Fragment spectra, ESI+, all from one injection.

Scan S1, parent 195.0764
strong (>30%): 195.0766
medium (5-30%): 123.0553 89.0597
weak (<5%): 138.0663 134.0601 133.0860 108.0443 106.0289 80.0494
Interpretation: Likely formula C9H11N2O3 ([M]+, ion C9H11N2O3+). Elutes at 111 s.
Assigned peaks: 195.0766 = C9H11N2O3+ (precursor) | 134.0601 = C8H8NO+ (loss of CH3NO2) | 123.0553 = C6H7N2O+ (loss of C3H4O2) | 108.0443 = C6H6NO+ (loss of C3H5NO2) | 106.0289 = C6H4NO+ (loss of C3H7NO2) | 80.0494 = C5H6N+
Structure candidates, most likely first: CC(C(=O)O)[n+]1cccc(C(N)=O)c1 as [M]+ (in silico), p=0.17 | 2-(pyridine-3-carbonylamino)propanoic acid, CC(NC(=O)c1cccnc1)C(=O)O as [M+H]+, p=0.04 | none of these, p=0.79

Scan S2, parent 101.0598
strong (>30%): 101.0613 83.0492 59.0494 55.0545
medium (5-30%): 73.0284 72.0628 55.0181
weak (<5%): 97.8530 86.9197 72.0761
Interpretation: Unknown. Elutes at 115 s.

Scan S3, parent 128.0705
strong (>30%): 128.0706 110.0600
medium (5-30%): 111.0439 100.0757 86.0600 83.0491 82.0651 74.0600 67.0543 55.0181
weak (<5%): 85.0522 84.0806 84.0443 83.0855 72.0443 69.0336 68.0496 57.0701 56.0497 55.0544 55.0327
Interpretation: The ion is C6H10NO2+. Elutes at 98 s.
Assigned peaks: 128.0706 = C6H10NO2+ (precursor) | 111.0439 = C6H7O2+ (loss of NH3) | 110.0600 = C6H8NO+ (loss of H2O) | 100.0757 = C5H10NO+ (loss of CO) | 86.0600 = C4H8NO+ (loss of C2H2O) | 84.0806 = C5H10N+ (loss of CO2) | 84.0443 = C4H6NO+ (loss of C2H4O) | 83.0491 = C5H7O+ (loss of CH3NO) | 82.0651 = C5H8N+ (loss of CH2O2) | 74.0600 = C3H8NO+ (loss of C3H2O) | 72.0443 = C3H6NO+ (loss of C3H4O) | 69.0336 = C4H5O+ (loss of C2H5NO) | 68.0496 = C4H6N+ (loss of C2H4O2) | 67.0543 = C5H7+ (loss of CH3NO2) | 57.0701 = C4H9+ (loss of C2HNO2) | 56.0497 = C3H6N+ (loss of C3H4O2) | 55.0544 = C4H7+ (loss of C2H3NO2) | 55.0181 = C3H3O+ (loss of C3H7NO)

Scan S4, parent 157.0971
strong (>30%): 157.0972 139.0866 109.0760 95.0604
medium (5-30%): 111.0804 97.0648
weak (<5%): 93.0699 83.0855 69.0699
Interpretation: Likely formula C7H12N2O2 ([M+H]+, ion C7H13N2O2+). Elutes at 121 s.
Assigned peaks: 157.0972 = C7H13N2O2+ (precursor) | 139.0866 = C7H11N2O+ (loss of H2O) | 109.0760 = C6H9N2+ (loss of CH4O2) | 95.0604 = C5H7N2+ (loss of C2H6O2) | 83.0855 = C6H11+ (loss of CH2N2O2) | 69.0699 = C5H9+ (loss of C2H4N2O2)
Structure candidates for C7H12N2O2 [M+H]+, most likely first: Cn1cncc1CC(O)CO (in silico), p=0.12 | Cc1[nH]cnc1CC(O)CO (in silico), p=0.03 | Cn1cnc(CC(O)CO)c1 (in silico), p=0.03 | none of these, p=0.82

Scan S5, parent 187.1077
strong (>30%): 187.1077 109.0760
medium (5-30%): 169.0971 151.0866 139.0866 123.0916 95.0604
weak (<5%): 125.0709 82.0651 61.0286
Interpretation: Likely formula C8H14N2O3 ([M+H]+, ion C8H15N2O3+). Elutes at 107 s.
Assigned peaks: 187.1077 = C8H15N2O3+ (precursor) | 169.0971 = C8H13N2O2+ (loss of H2O) | 151.0866 = C8H11N2O+ (loss of 2 H2O) | 139.0866 = C7H11N2O+ (loss of CH4O2) | 125.0709 = C6H9N2O+ (loss of C2H6O2) | 123.0916 = C7H11N2+ (loss of CH2O2 + H2O) | 109.0760 = C6H9N2+ (loss of C2H6O3) | 95.0604 = C5H7N2+ (loss of C3H8O3) | 82.0651 = C5H8N+ | 61.0286 = C2H5O2+

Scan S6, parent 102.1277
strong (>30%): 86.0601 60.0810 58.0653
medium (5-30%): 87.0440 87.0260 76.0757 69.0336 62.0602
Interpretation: The ion is C6H16N+. Elutes at 104 s.
Assigned peaks: 60.0810 = C3H10N+ (loss of C3H6) | 58.0653 = C3H8N+ (loss of C3H8)

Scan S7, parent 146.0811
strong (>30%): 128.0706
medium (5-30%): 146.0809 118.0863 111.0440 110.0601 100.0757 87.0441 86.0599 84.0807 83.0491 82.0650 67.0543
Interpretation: Likely formula C6H11NO3 ([M+H]+, ion C6H12NO3+). Elutes at 96 s.
Assigned peaks: 146.0809 = C6H12NO3+ (precursor) | 128.0706 = C6H10NO2+ (loss of H2O) | 118.0863 = C5H12NO2+ (loss of CO) | 111.0440 = C6H7O2+ (loss of H2O + NH3) | 110.0601 = C6H8NO+ (loss of 2 H2O) | 100.0757 = C5H10NO+ (loss of CH2O2) | 87.0441 = C4H7O2+ (loss of C2H5NO) | 86.0599 = C4H8NO+ (loss of C2H4O2) | 84.0807 = C5H10N+ (loss of CH2O3) | 83.0491 = C5H7O+ (loss of CH5NO2) | 82.0650 = C5H8N+ (loss of CH2O2 + H2O) | 67.0543 = C5H7+ (loss of CH5NO3)

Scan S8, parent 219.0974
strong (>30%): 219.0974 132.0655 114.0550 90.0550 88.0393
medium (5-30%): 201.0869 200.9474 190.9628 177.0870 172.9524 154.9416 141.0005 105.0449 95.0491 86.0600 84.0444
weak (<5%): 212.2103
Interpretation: Likely formula C8H14N2O5 ([M+H]+, ion C8H15N2O5+). Elutes at 99 s.
Assigned peaks: 219.0974 = C8H15N2O5+ (precursor) | 201.0869 = C8H13N2O4+ (loss of H2O) | 177.0870 = C6H13N2O4+ (loss of C2H2O) | 132.0655 = C5H10NO3+ (loss of C3H5NO2) | 114.0550 = C5H8NO2+ | 105.0449 = C6H5N2+ | 95.0491 = C6H7O+ | 90.0550 = C3H8NO2+ | 88.0393 = C3H6NO2+ | 86.0600 = C4H8NO+ | 84.0444 = C4H6NO+

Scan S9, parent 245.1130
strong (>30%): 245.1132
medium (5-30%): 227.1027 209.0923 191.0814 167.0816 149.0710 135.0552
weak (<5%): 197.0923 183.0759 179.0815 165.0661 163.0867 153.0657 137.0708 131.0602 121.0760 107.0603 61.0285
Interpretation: Likely formula C10H16N2O5 ([M+H]+, ion C10H17N2O5+). Class: Diazines. Elutes at 119 s.
Assigned peaks: 245.1132 = C10H17N2O5+ (precursor) | 227.1027 = C10H15N2O4+ (loss of H2O) | 209.0923 = C10H13N2O3+ (loss of 2 H2O) | 197.0923 = C9H13N2O3+ (loss of CH4O2) | 191.0814 = C10H11N2O2+ (loss of 3 H2O) | 183.0759 = C8H11N2O3+ (loss of C2H6O2) | 179.0815 = C9H11N2O2+ (loss of CH6O3) | 167.0816 = C8H11N2O2+ (loss of C2H6O3) | 165.0661 = C8H9N2O2+ (loss of C2H8O3) | 163.0867 = C9H11N2O+ (loss of CH6O4) | 153.0657 = C7H9N2O2+ (loss of C3H8O3) | 149.0710 = C8H9N2O+ (loss of C2H8O4) | 137.0708 = C7H9N2O+ | 135.0552 = C7H7N2O+ | 131.0602 = C8H7N2+ | 121.0760 = C7H9N2+ | 107.0603 = C6H7N2+ | 61.0285 = C2H5O2+
Structure candidates for C10H16N2O5 [M+H]+, most likely first: CC(=O)c1nc(C(O)C(O)C(O)CO)c(C)[nH]1, p=0.05 | 1-[6-(2,3-dihydroxypropyl)pyrazin-2-yl]propane-1,2,3-triol, OCC(O)Cc1cncc(C(O)C(O)CO)n1, p=0.05 | OCC(O)Cc1cnc(C(O)C(O)CO)cn1, p=0.04 | OCC(O)C(O)C(O)C(O)Cc1cnccn1 (in silico), p=0.04 | none of these, p=0.82

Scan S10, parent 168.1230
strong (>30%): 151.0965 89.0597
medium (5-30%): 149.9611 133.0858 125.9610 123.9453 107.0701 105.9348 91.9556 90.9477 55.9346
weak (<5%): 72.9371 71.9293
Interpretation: Likely formula C6H14O4 ([M+NH4]+, ion C6H18NO4+). Class: Organooxygen compounds. Elutes at 107 s.
Assigned peaks: 151.0965 = C6H15O4+ (loss of NH3) | 133.0858 = C6H13O3+ (loss of H2O + NH3) | 107.0701 = C4H11O3+ (loss of C2H7NO) | 89.0597 = C4H9O2+ (loss of C2H9NO2)
Structure candidates for C6H14O4 [M+NH4]+, most likely first: Triethylene glycol, OCCOCCOCCO, p=0.50 | none of these, p=0.50

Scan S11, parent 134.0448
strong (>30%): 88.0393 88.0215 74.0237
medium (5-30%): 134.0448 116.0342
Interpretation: C4H7NO4, seen as [M+H]+; assigned to Aspartic acid, NC(CC(=O)O)C(=O)O. Class: Carboxylic acids and derivatives. Elutes at 94 s.
Assigned peaks: 134.0448 = C4H8NO4+ (precursor) | 116.0342 = C4H6NO3+ (loss of H2O) | 88.0393 = C3H6NO2+ (loss of CH2O2) | 74.0237 = C2H4NO2+ (loss of C2H4O2)
Structure candidates for C4H7NO4 [M+H]+, most likely first: Aspartic acid, NC(CC(=O)O)C(=O)O, p=0.93 | none of these, p=0.07

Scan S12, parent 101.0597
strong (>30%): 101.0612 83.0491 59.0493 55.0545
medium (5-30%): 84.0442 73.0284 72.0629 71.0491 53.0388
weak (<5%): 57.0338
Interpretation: The ion is C5H9O2+. Class: Lactones. Possibly formed in the source. Elutes at 104 s.
Assigned peaks: 83.0491 = C5H7O+ (loss of H2O) | 73.0284 = C3H5O2+ (loss of C2H4) | 71.0491 = C4H7O+ (loss of CH2O) | 59.0493 = C3H7O+ (loss of C2H2O) | 57.0338 = C3H5O+ (loss of C2H4O) | 55.0545 = C4H7+ (loss of CH2O2) | 53.0388 = C4H5+ (loss of CH4O2)

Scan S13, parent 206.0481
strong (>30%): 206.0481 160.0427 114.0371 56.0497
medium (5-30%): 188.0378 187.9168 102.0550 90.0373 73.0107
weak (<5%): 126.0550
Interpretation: Likely formula C7H11NO4S ([M+H]+, ion C7H12NO4S+). Class: Carboxylic acids and derivatives. Elutes at 102 s.
Assigned peaks: 206.0481 = C7H12NO4S+ (precursor) | 188.0378 = C7H10NO3S+ (loss of H2O) | 160.0427 = C6H10NO2S+ (loss of CH2O2) | 126.0550 = C6H8NO2+ (loss of CH4O2S) | 114.0371 = C5H8NS+ (loss of C2H4O4) | 102.0550 = C4H8NO2+ | 90.0373 = C3H8NS+ | 73.0107 = C3H5S+ | 56.0497 = C3H6N+
Structure candidates for C7H11NO4S [M+H]+, most likely first: CC1(C(=O)O)NC(C(=O)O)CCS1 (in silico), p=0.16 | 1,4-thiazepane-3,5-dicarboxylic acid, O=C(O)C1CCSCC(C(=O)O)N1, p=0.16 | 2-ethyl-1,3-thiazolidine-2,4-dicarboxylic acid, CCC1(C(=O)O)NC(C(=O)O)CS1, p=0.04 | none of these, p=0.64

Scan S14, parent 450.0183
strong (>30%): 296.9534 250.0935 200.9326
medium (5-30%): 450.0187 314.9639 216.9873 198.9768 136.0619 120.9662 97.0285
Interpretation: [M+Na]+ of Adenosine 5'-diphosphate (C10H15N5O10P2); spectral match. Nc1ncnc2c1ncn2C1OC(COP(=O)(O)OP(=O)(O)O)C(O)C1O. Elutes at 112 s.
Assigned peaks: 450.0187 = C10H15N5NaO10P2+ (precursor) | 216.9873 = C5H7NaO6P+ | 198.9768 = C5H5NaO5P+ | 136.0619 = C5H6N5+ protonated adenine | 97.0285 = C5H5O2+

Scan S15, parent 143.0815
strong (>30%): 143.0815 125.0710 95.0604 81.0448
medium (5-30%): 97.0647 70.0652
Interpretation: Likely formula C6H10N2O2 ([M+H]+, ion C6H11N2O2+). Elutes at 93 s.
Assigned peaks: 143.0815 = C6H11N2O2+ (precursor) | 125.0710 = C6H9N2O+ (loss of H2O) | 95.0604 = C5H7N2+ (loss of CH4O2) | 81.0448 = C4H5N2+ (loss of C2H6O2) | 70.0652 = C4H8N+ (loss of C2H3NO2)

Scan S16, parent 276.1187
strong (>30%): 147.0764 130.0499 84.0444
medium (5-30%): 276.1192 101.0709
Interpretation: The ion is C10H18N3O6+. Elutes at 97 s.
Assigned peaks: 276.1192 = C10H18N3O6+ (precursor) | 147.0764 = C5H11N2O3+ | 130.0499 = C5H8NO3+ | 101.0709 = C4H9N2O+ | 84.0444 = C4H6NO+

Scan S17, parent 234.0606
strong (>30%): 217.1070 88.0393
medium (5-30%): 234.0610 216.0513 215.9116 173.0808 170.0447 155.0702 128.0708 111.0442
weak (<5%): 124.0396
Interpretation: The ion is C8H12NO7+. Class: Carboxylic acids and derivatives. Elutes at 94 s.
Assigned peaks: 234.0610 = C8H12NO7+ (precursor) | 216.0513 = C8H10NO6+ (loss of H2O) | 170.0447 = C7H8NO4+ (loss of CH2O2 + H2O) | 128.0708 = C6H10NO2+ | 124.0396 = C6H6NO2+ | 111.0442 = C6H7O2+ | 88.0393 = C3H6NO2+
Structure candidates for C8H11NO7 [M+H]+, most likely first: 2-(3-carboxypropanoylamino)butanedioic acid, O=C(O)CCC(=O)NC(CC(=O)O)C(=O)O, p=0.13 | none of these, p=0.87

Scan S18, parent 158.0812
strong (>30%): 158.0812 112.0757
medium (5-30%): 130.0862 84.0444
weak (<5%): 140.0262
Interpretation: The ion is C7H12NO3+. Class: Carboxylic acids and derivatives. Elutes at 101 s.
Assigned peaks: 158.0812 = C7H12NO3+ (precursor) | 130.0862 = C6H12NO2+ (loss of CO) | 112.0757 = C6H10NO+ (loss of CH2O2) | 84.0444 = C4H6NO+ (loss of C3H6O2)

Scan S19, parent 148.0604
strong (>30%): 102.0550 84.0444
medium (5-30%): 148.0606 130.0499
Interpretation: [M+H]+ of glutamic acid (C5H9NO4); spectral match. NC(CCC(=O)O)C(=O)O. Elutes at 97 s.
Assigned peaks: 148.0606 = C5H10NO4+ (precursor) | 130.0499 = C5H8NO3+ (loss of H2O) | 102.0550 = C4H8NO2+ (loss of CH2O2) | 84.0444 = C4H6NO+ (loss of CH2O2 + H2O)

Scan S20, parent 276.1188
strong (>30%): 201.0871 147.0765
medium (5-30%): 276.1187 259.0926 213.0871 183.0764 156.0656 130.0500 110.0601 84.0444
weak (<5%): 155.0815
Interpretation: The ion is C10H18N3O6+. Class: Carboxylic acids and derivatives. Elutes at 117 s.
Assigned peaks: 276.1187 = C10H18N3O6+ (precursor) | 259.0926 = C10H15N2O6+ (loss of NH3) | 213.0871 = C9H13N2O4+ (loss of CH5NO2) | 201.0871 = C8H13N2O4+ (loss of C2H5NO2) | 183.0764 = C8H11N2O3+ (loss of C2H7NO3) | 156.0656 = C7H10NO3+ | 155.0815 = C7H11N2O2+ | 147.0765 = C5H11N2O3+ | 130.0500 = C5H8NO3+ | 110.0601 = C6H8NO+ | 84.0444 = C4H6NO+

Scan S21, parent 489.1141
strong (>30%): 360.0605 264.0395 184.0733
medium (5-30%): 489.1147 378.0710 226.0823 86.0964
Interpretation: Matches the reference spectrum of Citicoline. Formula C14H27N4O11P2, ion [M]+, structure P(=O)(O)(OCC1OC(n2ccc(N)nc2=O)C(O)C1O)OP(=O)(O)OCC[N+](C)(C)C. (Pyrimidine nucleotides). Elutes at 95 s.
Assigned peaks: 489.1147 = C14H27N4O11P2+ (precursor) | 360.0605 = C10H20NO9P2+ | 226.0823 = C9H12N3O4+ | 184.0733 = C5H15NO4P+ phosphocholine head group | 86.0964 = C5H12N+

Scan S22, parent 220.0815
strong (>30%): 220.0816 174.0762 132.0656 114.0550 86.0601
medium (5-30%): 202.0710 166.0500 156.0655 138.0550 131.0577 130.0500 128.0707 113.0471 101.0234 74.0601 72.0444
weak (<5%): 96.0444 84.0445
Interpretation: Likely formula C8H13NO6 ([M+H]+, ion C8H14NO6+). Elutes at 112 s.
Assigned peaks: 220.0816 = C8H14NO6+ (precursor) | 202.0710 = C8H12NO5+ (loss of H2O) | 174.0762 = C7H12NO4+ (loss of CH2O2) | 166.0500 = C8H8NO3+ (loss of 3 H2O) | 156.0655 = C7H10NO3+ (loss of CH2O2 + H2O) | 138.0550 = C7H8NO2+ (loss of CH6O4) | 132.0656 = C5H10NO3+ (loss of C3H4O3) | 130.0500 = C5H8NO3+ (loss of C3H6O3) | 128.0707 = C6H10NO2+ (loss of C2H4O4) | 114.0550 = C5H8NO2+ | 101.0234 = C4H5O3+ | 96.0444 = C5H6NO+ | 86.0601 = C4H8NO+ | 84.0445 = C4H6NO+ | 74.0601 = C3H8NO+ | 72.0444 = C3H6NO+

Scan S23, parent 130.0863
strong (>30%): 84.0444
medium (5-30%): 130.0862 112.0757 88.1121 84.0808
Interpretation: The ion is C6H12NO2+. Elutes at 100 s.
Assigned peaks: 130.0862 = C6H12NO2+ (precursor) | 112.0757 = C6H10NO+ (loss of H2O) | 84.0808 = C5H10N+ (loss of CH2O2) | 84.0444 = C4H6NO+ (loss of C2H6O)

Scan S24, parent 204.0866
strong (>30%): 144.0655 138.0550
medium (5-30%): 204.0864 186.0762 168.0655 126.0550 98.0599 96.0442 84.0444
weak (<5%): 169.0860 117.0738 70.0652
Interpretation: The ion is C8H14NO5+. Class: Organooxygen compounds. Elutes at 98 s.
Assigned peaks: 204.0864 = C8H14NO5+ (precursor) | 186.0762 = C8H12NO4+ (loss of H2O) | 168.0655 = C8H10NO3+ (loss of 2 H2O) | 144.0655 = C6H10NO3+ (loss of C2H4O2) | 138.0550 = C7H8NO2+ (loss of CH6O3) | 126.0550 = C6H8NO2+ (loss of C2H6O3) | 98.0599 = C5H8NO+ | 96.0442 = C5H6NO+ | 84.0444 = C4H6NO+ | 70.0652 = C4H8N+

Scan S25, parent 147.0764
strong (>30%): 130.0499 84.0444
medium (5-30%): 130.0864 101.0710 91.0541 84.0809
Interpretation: Putatively Glutamine (C5H10N2O3, [M+H]+): O=C(N)CCC(N)C(=O)O. (Organic acids and derivatives / Carboxylic acids and derivatives). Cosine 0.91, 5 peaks. Elutes at 106 s.
Assigned peaks: 130.0499 = C5H8NO3+ (loss of NH3) | 101.0710 = C4H9N2O+ (loss of CH2O2) | 84.0444 = C4H6NO+ (loss of CH5NO2)

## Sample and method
Acquired on: Q Exactive HF
Run type: pooled QC
Method: reverse phase, positive mode, data dependent acquisition, Q Exactive HF
Data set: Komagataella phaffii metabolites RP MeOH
